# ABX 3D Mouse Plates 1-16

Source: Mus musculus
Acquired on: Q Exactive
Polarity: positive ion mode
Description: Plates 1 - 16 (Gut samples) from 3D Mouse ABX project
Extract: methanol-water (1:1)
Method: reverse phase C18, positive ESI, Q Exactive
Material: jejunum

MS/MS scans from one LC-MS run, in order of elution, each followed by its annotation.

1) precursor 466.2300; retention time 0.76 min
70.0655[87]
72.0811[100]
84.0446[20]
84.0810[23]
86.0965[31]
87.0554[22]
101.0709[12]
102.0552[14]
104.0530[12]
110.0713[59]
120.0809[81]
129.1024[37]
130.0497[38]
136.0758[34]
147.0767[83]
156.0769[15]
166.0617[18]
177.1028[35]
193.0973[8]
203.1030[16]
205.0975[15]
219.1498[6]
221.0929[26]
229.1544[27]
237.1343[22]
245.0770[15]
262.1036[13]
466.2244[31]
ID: Composition C21H32N5O7+; not identified further. Another ion of the same compound would help confirm this.
Annotated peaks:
  262.1036 C9H16N3O6+
  245.0770 C9H13N2O6+
  229.1544 C11H21N2O3+
  221.0929 C11H13N2O3+
  219.1498 C13H19N2O+
  205.0975 C11H13N2O2+
  203.1030 C8H15N2O4+
  193.0973 C10H13N2O2+
  177.1028 C10H13N2O+
  166.0617 C7H8N3O2+
  156.0769 C6H10N3O2+
  147.0767 C5H11N2O3+
  136.0758 C8H10NO+
  130.0497 C5H8NO3+
  120.0809 C8H10N+
  110.0713 C5H8N3+
  102.0552 C4H8NO2+
  101.0709 C4H9N2O+
  87.0554 C3H7N2O+
  86.0965 C5H12N+
  84.0810 C5H10N+
  84.0446 C4H6NO+
  72.0811 C4H10N+
  70.0655 C4H8N+

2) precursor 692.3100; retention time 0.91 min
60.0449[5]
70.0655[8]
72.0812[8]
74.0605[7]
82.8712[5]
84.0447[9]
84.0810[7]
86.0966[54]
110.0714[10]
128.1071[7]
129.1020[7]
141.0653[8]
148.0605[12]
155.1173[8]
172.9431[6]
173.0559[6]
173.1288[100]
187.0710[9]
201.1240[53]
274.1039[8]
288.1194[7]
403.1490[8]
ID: Likely formula C27H45N7O14 ([M+H]+, ion C27H46N7O14+). Class: Polypeptides.
Annotated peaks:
  201.1240 C9H17N2O3+
  187.0710 C7H11N2O4+
  173.1288 C8H17N2O2+
  173.0559 C6H9N2O4+
  155.1173 C8H15N2O+
  148.0605 C5H10NO4+
  141.0653 C6H9N2O2+
  128.1071 C7H14NO+
  110.0714 C5H8N3+
  86.0966 C5H12N+
  84.0810 C5H10N+
  84.0447 C4H6NO+
  74.0605 C3H8NO+
  72.0812 C4H10N+
  70.0655 C4H8N+
  60.0449 C2H6NO+

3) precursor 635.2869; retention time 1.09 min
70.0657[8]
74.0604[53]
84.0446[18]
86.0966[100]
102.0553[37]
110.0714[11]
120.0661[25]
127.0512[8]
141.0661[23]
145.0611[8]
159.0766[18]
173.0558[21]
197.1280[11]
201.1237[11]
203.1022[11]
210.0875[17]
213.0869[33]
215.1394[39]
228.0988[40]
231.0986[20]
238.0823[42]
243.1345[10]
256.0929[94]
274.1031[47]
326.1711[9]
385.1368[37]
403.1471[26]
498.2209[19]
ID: Likely formula C25H42N6O13 ([M+H]+, ion C25H43N6O13+).
Annotated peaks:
  403.1471 C15H23N4O9+
  385.1368 C15H21N4O8+
  326.1711 C15H24N3O5+
  274.1031 C10H16N3O6+
  256.0929 C10H14N3O5+
  238.0823 C10H12N3O4+
  228.0988 C9H14N3O4+
  215.1394 C10H19N2O3+
  213.0869 C9H13N2O4+
  210.0875 C9H12N3O3+
  203.1022 C8H15N2O4+
  201.1237 C9H17N2O3+
  197.1280 C10H17N2O2+
  173.0558 C6H9N2O4+
  159.0766 C6H11N2O3+
  145.0611 C5H9N2O3+
  141.0661 C6H9N2O2+
  127.0512 C5H7N2O2+
  120.0661 C4H10NO3+
  110.0714 C5H8N3+
  102.0553 C4H8NO2+
  86.0966 C5H12N+
  84.0446 C4H6NO+
  74.0604 C3H8NO+
  70.0657 C4H8N+

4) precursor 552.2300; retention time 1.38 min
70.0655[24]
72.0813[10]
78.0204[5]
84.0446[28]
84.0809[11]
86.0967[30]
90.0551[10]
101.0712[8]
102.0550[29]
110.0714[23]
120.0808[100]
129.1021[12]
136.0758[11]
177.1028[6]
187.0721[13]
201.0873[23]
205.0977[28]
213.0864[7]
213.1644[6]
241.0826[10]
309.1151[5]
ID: Likely formula C24H33N5O10 ([M+H]+, ion C24H34N5O10+). Class: Polypeptides.
Annotated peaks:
  241.0826 C10H13N2O5+
  213.1644 C16H21+
  213.0864 C9H13N2O4+
  205.0977 C11H13N2O2+
  201.0873 C8H13N2O4+
  187.0721 C7H11N2O4+
  177.1028 C10H13N2O+
  136.0758 C8H10NO+
  120.0808 C8H10N+
  110.0714 C5H8N3+
  102.0550 C4H8NO2+
  101.0712 C4H9N2O+
  90.0551 C3H8NO2+
  86.0967 C5H12N+
  84.0809 C5H10N+
  84.0446 C4H6NO+
  72.0813 C4H10N+
  70.0655 C4H8N+
Chance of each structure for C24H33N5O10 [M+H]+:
  CC(NC(=O)C(CCC(=O)O)NC(=O)C(CCC(=O)O)NC(=O)CNC(=O)C(N)Cc1ccccc1)C(=O)O (in silico) (0.13)
  something else (0.87)

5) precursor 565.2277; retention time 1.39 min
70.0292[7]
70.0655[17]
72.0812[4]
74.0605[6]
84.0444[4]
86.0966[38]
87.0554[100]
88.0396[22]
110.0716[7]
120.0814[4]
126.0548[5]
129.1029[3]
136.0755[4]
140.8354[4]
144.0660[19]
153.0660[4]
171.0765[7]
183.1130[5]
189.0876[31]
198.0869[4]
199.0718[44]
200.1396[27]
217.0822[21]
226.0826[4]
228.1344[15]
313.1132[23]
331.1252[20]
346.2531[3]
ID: Likely formula C21H36N6O10S ([M+H]+, ion C21H37N6O10S+).
Annotated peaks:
  331.1252 C12H19N4O7+
  313.1132 C11H21O10+
  228.1344 C10H18N3O3+
  226.0826 C9H12N3O4+
  217.0822 C8H13N2O5+
  200.1396 C9H18N3O2+
  199.0718 C8H11N2O4+
  198.0869 C8H12N3O3+
  183.1130 C9H15N2O2+
  171.0765 C7H11N2O3+
  153.0660 C7H9N2O2+
  144.0660 C6H10NO3+
  126.0548 C6H8NO2+
  110.0716 C5H8N3+
  88.0396 C3H6NO2+
  87.0554 C3H7N2O+
  86.0966 C5H12N+
  74.0605 C3H8NO+
  72.0812 C4H10N+
  70.0655 C4H8N+
  70.0292 C3H4NO+

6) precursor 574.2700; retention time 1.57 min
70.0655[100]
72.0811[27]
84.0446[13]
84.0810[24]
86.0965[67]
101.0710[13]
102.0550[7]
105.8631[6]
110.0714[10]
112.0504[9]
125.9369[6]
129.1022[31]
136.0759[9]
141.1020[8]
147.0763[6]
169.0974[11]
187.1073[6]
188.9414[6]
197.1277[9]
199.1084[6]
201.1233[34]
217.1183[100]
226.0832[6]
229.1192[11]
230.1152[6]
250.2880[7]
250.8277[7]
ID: Composition C24H40N5O11+; not identified further.
Annotated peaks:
  229.1192 C10H17N2O4+
  226.0832 C9H12N3O4+
  217.1183 C9H17N2O4+
  201.1233 C9H17N2O3+
  199.1084 C9H15N2O3+
  187.1073 C8H15N2O3+
  169.0974 C8H13N2O2+
  147.0763 C5H11N2O3+
  141.1020 C7H13N2O+
  136.0759 C8H10NO+
  112.0504 C4H6N3O+
  110.0714 C5H8N3+
  102.0550 C4H8NO2+
  101.0710 C4H9N2O+
  86.0965 C5H12N+
  84.0810 C5H10N+
  84.0446 C4H6NO+
  72.0811 C4H10N+
  70.0655 C4H8N+

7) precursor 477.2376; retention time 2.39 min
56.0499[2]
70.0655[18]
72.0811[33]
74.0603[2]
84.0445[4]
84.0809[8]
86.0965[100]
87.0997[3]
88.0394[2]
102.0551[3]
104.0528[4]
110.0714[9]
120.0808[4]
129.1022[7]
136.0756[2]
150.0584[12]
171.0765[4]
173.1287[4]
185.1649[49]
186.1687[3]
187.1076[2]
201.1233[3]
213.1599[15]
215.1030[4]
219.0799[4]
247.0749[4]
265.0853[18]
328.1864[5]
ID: Likely formula C20H36N4O7S ([M+H]+, ion C20H37N4O7S+).
Annotated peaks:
  328.1864 C15H26N3O5+
  265.0853 C9H17N2O5S+
  213.1599 C11H21N2O2+
  185.1649 C10H21N2O+
  171.0765 C7H11N2O3+
  150.0584 C5H12NO2S+
  120.0808 C8H10N+
  110.0714 C5H8N3+
  86.0965 C5H12N+
  84.0809 C5H10N+
  84.0445 C4H6NO+
  72.0811 C4H10N+
  70.0655 C4H8N+

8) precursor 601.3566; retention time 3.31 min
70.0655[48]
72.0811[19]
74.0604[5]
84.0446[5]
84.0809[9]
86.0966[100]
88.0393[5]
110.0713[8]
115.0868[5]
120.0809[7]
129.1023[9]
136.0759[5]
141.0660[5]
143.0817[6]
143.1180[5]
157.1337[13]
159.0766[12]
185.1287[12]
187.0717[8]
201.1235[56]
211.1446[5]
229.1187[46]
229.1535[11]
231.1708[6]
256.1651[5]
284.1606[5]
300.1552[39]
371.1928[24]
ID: Likely formula C27H48N6O9 ([M+H]+, ion C27H49N6O9+). Class: Carboxylic acids and derivatives.
Annotated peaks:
  371.1928 C16H27N4O6+
  300.1552 C13H22N3O5+
  284.1606 C13H22N3O4+
  256.1651 C12H22N3O3+
  231.1708 C11H23N2O3+
  229.1187 C10H17N2O4+
  211.1446 C11H19N2O2+
  201.1235 C9H17N2O3+
  187.0717 C7H11N2O4+
  185.1287 C9H17N2O2+
  159.0766 C6H11N2O3+
  157.1337 C8H17N2O+
  143.1180 C7H15N2O+
  143.0817 C6H11N2O2+
  141.0660 C6H9N2O2+
  136.0759 C8H10NO+
  120.0809 C8H10N+
  115.0868 C5H11N2O+
  110.0713 C5H8N3+
  88.0393 C3H6NO2+
  86.0966 C5H12N+
  84.0809 C5H10N+
  84.0446 C4H6NO+
  74.0604 C3H8NO+
  72.0811 C4H10N+
  70.0655 C4H8N+

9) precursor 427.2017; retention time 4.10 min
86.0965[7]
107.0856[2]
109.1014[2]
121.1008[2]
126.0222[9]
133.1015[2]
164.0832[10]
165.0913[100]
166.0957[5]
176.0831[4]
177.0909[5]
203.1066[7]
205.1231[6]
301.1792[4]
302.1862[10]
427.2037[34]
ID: Unassigned.

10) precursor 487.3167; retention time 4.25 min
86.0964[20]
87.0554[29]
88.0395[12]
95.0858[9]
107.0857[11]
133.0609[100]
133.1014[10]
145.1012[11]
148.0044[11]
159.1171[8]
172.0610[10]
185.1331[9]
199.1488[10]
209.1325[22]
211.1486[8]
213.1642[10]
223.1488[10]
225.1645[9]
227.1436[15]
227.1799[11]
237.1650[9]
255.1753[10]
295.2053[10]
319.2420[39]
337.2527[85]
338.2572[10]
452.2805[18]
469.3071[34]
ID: Composition C28H43N2O5+; not identified further. Class: Steroids and steroid derivatives.
Annotated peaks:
  469.3071 C28H41N2O4+ loss of H2O
  452.2805 C28H38NO4+ loss of H2O + NH3
  337.2527 C24H33O+
  319.2420 C24H31+
  295.2053 C21H27O+
  255.1753 C18H23O+
  237.1650 C18H21+
  227.1799 C17H23+
  227.1436 C16H19O+
  225.1645 C17H21+
  223.1488 C17H19+
  213.1642 C16H21+
  211.1486 C16H19+
  209.1325 C16H17+
  199.1488 C15H19+
  185.1331 C14H17+
  172.0610 C7H10NO4+
  159.1171 C12H15+
  145.1012 C11H13+
  133.1014 C10H13+
  133.0609 C4H9N2O3+
  107.0857 C8H11+
  95.0858 C7H11+
  88.0395 C3H6NO2+
  87.0554 C3H7N2O+
  86.0964 C5H12N+

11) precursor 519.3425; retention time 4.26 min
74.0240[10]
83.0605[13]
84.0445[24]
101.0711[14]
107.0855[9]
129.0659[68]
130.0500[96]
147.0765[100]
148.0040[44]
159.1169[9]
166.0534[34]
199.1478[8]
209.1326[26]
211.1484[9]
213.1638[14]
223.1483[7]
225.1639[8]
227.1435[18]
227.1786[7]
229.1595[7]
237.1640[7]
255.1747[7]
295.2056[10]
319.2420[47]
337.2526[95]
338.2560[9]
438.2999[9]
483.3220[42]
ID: Composition C29H47N2O6+; not identified further. Class: Steroids and steroid derivatives.
Annotated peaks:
  483.3220 C29H43N2O4+ loss of 2 H2O
  438.2999 C28H40NO3+ loss of CH7NO3
  337.2526 C24H33O+
  295.2056 C21H27O+
  255.1747 C18H23O+
  237.1640 C18H21+
  229.1595 C16H21O+
  227.1435 C16H19O+
  225.1639 C17H21+
  223.1483 C17H19+
  213.1638 C16H21+
  211.1484 C16H19+
  209.1326 C16H17+
  199.1478 C15H19+
  166.0534 C11H6N2+•
  159.1169 C12H15+
  147.0765 C5H11N2O3+
  130.0500 C5H8NO3+
  129.0659 C5H9N2O2+
  107.0855 C8H11+
  101.0711 C4H9N2O+
  84.0445 C4H6NO+
  83.0605 C4H7N2+
  74.0240 C2H4NO2+

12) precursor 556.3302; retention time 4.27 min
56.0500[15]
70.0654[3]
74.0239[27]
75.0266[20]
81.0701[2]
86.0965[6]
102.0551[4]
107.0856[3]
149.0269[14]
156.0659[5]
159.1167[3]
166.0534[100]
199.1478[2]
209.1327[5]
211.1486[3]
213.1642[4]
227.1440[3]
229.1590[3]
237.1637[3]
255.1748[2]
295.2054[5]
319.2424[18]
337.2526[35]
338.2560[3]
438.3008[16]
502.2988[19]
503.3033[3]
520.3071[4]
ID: Likely formula C29H49NO7S ([M+H]+, ion C29H50NO7S+).
Annotated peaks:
  502.2988 C29H44NO4S+ loss of 3 H2O
  438.3008 C28H40NO3+
  295.2054 C21H27O+
  209.1327 C16H17+
  166.0534 C5H12NO3S+
  156.0659 C7H10NO3+
  149.0269 C5H9O3S+
  102.0551 C4H8NO2+
  86.0965 C5H12N+
  75.0266 C3H7S+
  74.0239 C2H4NO2+
  56.0500 C3H6N+
Chance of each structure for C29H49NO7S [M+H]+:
  CC(CCC(=O)NC(CCS(C)=O)C(=O)O)C1CCC2C3C(O)CC4CC(O)CCC4(C)C3CC(O)C12C (in silico) (0.17)
  CC(CCC(=O)NC(CCS(C)=O)C(=O)O)C1CCC2C3C(O)C(O)C4CC(O)CCC4(C)C3CCC12C (in silico) (0.04)
  something else (0.79)

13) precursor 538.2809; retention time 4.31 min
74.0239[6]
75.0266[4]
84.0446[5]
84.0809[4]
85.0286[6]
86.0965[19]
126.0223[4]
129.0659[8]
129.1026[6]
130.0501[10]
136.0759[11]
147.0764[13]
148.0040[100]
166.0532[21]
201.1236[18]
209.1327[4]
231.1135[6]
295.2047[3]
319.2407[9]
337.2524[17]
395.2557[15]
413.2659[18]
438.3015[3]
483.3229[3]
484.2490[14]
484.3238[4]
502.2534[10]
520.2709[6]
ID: Taurocholic acid, CC(CCC(=O)NCCS(=O)(=O)O)C1CCC2C3C(O)CC4CC(O)CCC4(C)C3CC(O)C12C or a close isomer (C26H45NO7S, [M+Na]+). Class: Steroids and steroid derivatives.
Annotated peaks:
  520.2709 C26H43NNaO6S+ loss of H2O
  413.2659 C24H38NaO4+
  337.2524 C24H33O+
  166.0532 C5H12NO3S+
  136.0759 C8H10NO+
  130.0501 C5H8NO3+
  126.0223 C2H8NO3S+
  86.0965 C5H12N+
  85.0286 C4H5O2+
  84.0809 C5H10N+
  84.0446 C4H6NO+
  75.0266 C3H7S+
  74.0239 C2H4NO2+
Chance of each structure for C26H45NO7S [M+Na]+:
  Taurocholic acid, CC(CCC(=O)NCCS(=O)(=O)O)C1CCC2C3C(O)CC4CC(O)CCC4(C)C3CC(O)C12C (0.48)
  CC(CCC(=O)NCCS(=O)(=O)O)C1CCC2C3(O)CCC4CC(O)CCC4(C)C3CC(O)C12C (0.08)
  CC(CCC(=O)NCCS(=O)(=O)O)C1CCC2C3C(O)CC4CC(O)CCC4(C)C3(O)CCC12C (0.05)
  something else (0.39)

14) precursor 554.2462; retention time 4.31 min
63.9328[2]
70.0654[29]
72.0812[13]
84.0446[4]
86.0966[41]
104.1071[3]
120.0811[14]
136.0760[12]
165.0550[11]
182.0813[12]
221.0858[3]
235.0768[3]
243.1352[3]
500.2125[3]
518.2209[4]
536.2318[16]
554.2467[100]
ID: Formula C27H33FN7O3P ([M+H]+), rings plus double bonds: 15. No structure assigned.
Annotated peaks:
  554.2467 precursor
  518.2209 C27H31N6O3P+•
  243.1352 C12H15N6+
  86.0966 C5H12N+
  72.0812 C4H10N+
  70.0654 C4H8N+

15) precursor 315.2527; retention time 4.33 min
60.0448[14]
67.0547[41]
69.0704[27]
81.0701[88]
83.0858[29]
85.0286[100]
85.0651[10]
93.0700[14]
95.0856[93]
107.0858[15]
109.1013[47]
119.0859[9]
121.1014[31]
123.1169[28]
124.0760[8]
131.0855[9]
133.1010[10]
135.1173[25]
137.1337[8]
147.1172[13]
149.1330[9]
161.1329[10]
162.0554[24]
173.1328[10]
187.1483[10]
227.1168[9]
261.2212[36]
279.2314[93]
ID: Composition C18H35O4+; not identified further.
Annotated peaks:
  279.2314 C18H31O2+ loss of 2 H2O
  261.2212 C18H29O+ loss of 3 H2O
  173.1328 C13H17+
  161.1329 C12H17+
  149.1330 C11H17+
  147.1172 C11H15+
  135.1173 C10H15+
  133.1010 C10H13+
  131.0855 C10H11+
  123.1169 C9H15+
  121.1014 C9H13+
  119.0859 C9H11+
  109.1013 C8H13+
  107.0858 C8H11+
  95.0856 C7H11+
  93.0700 C7H9+
  85.0651 C5H9O+
  85.0286 C4H5O2+
  83.0858 C6H11+
  81.0701 C6H9+
  69.0704 C5H9+
  67.0547 C5H7+

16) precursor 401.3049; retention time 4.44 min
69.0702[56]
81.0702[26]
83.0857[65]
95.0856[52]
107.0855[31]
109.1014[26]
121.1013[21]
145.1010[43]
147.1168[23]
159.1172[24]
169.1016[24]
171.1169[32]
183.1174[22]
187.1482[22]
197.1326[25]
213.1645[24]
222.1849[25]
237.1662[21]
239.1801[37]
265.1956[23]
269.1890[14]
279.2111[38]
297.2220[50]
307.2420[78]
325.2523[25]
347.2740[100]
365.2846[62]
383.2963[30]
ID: The ion is best explained as C26H41O3+.
Annotated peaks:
  383.2963 C26H39O2+ loss of H2O
  365.2846 C26H37O+ loss of 2 H2O
  347.2740 C26H35+ loss of 3 H2O
  325.2523 C23H33O+ loss of C3H8O2
  307.2420 C23H31+ loss of C3H10O3
  297.2220 C21H29O+
  239.1801 C18H23+
  213.1645 C16H21+
  197.1326 C15H17+
  187.1482 C14H19+
  183.1174 C14H15+
  171.1169 C13H15+
  169.1016 C13H13+
  159.1172 C12H15+
  147.1168 C11H15+
  145.1010 C11H13+
  121.1013 C9H13+
  109.1014 C8H13+
  107.0855 C8H11+
  95.0856 C7H11+
  83.0857 C6H11+
  81.0702 C6H9+
  69.0702 C5H9+

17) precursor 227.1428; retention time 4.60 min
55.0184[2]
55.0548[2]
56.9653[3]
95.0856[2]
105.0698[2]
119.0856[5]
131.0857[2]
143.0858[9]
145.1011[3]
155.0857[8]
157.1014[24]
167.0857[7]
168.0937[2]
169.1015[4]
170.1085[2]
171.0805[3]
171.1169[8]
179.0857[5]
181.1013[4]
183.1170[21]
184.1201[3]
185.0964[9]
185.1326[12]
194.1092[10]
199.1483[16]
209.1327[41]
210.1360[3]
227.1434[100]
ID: Level 3: related to the [M+H-H2O]+ ion of Dehydrocostus lactone, C=C1C(=O)OC2C1CCC(=C)C1CCC(=C)C12, with +CH2 (+14.0157 Da). (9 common, 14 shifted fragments) Ion formula C16H19O+. Likely change: one more CH2 (methylated form or homolog). The link is tentative.
Annotated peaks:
  227.1434 precursor
  209.1327 C16H17+ loss of H2O
  199.1483 C15H19+ loss of CO
  194.1092 C15H14+•
  185.1326 C14H17+ loss of C2H2O
  185.0964 C13H13O+ loss of C3H6
  183.1170 C14H15+ loss of C2H4O
  181.1013 C14H13+ loss of C2H6O
  179.0857 C14H11+ loss of C2H8O
  171.1169 C13H15+ loss of C3H4O
  171.0805 C12H11O+ loss of C4H8
  169.1015 C13H13+ loss of C3H6O
  167.0857 C13H11+ loss of C3H8O
  157.1014 C12H13+ loss of C4H6O
  155.0857 C12H11+ loss of C4H8O
  145.1011 C11H13+ loss of C5H6O
  143.0858 C11H11+ loss of C5H8O
  131.0857 C10H11+ loss of C6H8O
  119.0856 C9H11+
  105.0698 C8H9+
  95.0856 C7H11+
  55.0548 C4H7+
  55.0184 C3H3O+

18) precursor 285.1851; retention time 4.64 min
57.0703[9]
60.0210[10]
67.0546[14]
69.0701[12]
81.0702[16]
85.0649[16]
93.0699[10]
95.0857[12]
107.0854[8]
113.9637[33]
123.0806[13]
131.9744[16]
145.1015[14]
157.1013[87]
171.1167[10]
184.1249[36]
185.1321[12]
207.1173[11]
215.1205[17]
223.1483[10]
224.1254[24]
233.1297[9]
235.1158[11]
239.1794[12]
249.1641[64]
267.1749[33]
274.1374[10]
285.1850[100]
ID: Composition C19H25O2+; not identified further.
Annotated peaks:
  285.1850 precursor
  267.1749 C19H23O+ loss of H2O
  249.1641 C19H21+ loss of 2 H2O
  239.1794 C18H23+ loss of CH2O2
  223.1483 C17H19+ loss of C2H6O2
  207.1173 C16H15+ loss of C3H10O2
  185.1321 C14H17+
  184.1249 C14H16+•
  171.1167 C13H15+
  157.1013 C12H13+
  145.1015 C11H13+
  123.0806 C8H11O+
  107.0854 C8H11+
  95.0857 C7H11+
  93.0699 C7H9+
  85.0649 C5H9O+
  81.0702 C6H9+
  69.0701 C5H9+
  67.0546 C5H7+
  57.0703 C4H9+

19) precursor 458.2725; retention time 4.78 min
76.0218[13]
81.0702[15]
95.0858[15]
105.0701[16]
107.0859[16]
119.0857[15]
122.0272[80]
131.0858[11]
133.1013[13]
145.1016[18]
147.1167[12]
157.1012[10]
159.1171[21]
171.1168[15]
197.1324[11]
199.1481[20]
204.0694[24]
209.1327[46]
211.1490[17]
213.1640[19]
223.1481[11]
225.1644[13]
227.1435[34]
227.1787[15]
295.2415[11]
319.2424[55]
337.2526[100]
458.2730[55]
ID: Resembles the [M+H-2H2O]+ spectrum of Cys-CA (CC(CCC(=O)NC(CS)C(=O)O)C1CCC2C3C(O)CC4CC(O)CCC4(C)C3CC(O)C12C, m/z 476.2829); the precursor differs by -H2O. (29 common, 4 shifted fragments) That gives C27H40NO3S+. Treat the relationship as a lead only.
Annotated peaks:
  458.2730 precursor
  337.2526 C24H33O+
  319.2424 C24H31+
  295.2415 C22H31+
  227.1435 C16H19O+
  225.1644 C17H21+
  223.1481 C17H19+
  213.1640 C16H21+
  211.1490 C16H19+
  209.1327 C16H17+
  204.0694 C8H14NO3S+
  199.1481 C15H19+
  197.1324 C15H17+
  171.1168 C13H15+
  159.1171 C12H15+
  157.1012 C12H13+
  147.1167 C11H15+
  145.1016 C11H13+
  133.1013 C10H13+
  131.0858 C10H11+
  122.0272 C3H8NO2S+
  119.0857 C9H11+
  107.0859 C8H11+
  105.0701 C8H9+

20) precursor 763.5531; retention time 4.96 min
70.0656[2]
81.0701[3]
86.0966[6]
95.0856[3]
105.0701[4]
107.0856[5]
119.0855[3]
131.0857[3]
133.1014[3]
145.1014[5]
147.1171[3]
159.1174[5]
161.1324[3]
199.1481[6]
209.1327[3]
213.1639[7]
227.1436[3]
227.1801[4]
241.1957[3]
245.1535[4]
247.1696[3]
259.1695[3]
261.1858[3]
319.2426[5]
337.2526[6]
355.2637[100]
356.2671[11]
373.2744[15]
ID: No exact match. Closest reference: *OC1CCC2(C)C(C1)CC(O)C1C2CC(O)C2(C)C(C(C)CCC(=O)O)CCC12 with * = one 22:6 acyl chain ([M+H]+ 719.5245), shifted by +44.0262 (+C2H4O). 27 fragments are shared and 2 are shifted. That gives C48H74O7 ([M+H]+). Treat the relationship as a lead only.
Annotated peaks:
  373.2744 C24H37O3+
  355.2637 C24H35O2+
  337.2526 C24H33O+
  319.2426 C24H31+
  261.1858 C17H25O2+
  259.1695 C17H23O2+
  247.1696 C16H23O2+
  245.1535 C16H21O2+
  241.1957 C18H25+
  227.1801 C17H23+
  227.1436 C16H19O+
  213.1639 C16H21+
  209.1327 C16H17+
  199.1481 C15H19+
  161.1324 C12H17+
  159.1174 C12H15+
  147.1171 C11H15+
  145.1014 C11H13+
